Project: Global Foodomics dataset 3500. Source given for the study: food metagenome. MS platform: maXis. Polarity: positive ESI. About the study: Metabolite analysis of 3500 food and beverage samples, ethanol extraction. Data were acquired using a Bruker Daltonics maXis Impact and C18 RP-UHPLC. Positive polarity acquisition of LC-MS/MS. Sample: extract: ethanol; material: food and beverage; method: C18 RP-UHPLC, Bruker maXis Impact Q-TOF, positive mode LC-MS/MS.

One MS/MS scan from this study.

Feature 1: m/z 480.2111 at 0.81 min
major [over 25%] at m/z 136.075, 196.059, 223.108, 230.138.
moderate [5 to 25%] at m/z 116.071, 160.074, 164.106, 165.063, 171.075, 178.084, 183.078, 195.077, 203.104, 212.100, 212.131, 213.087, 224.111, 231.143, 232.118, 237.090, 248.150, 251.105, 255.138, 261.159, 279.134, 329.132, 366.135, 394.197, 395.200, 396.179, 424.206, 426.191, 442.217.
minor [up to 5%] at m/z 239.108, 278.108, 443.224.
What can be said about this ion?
Not annotated.
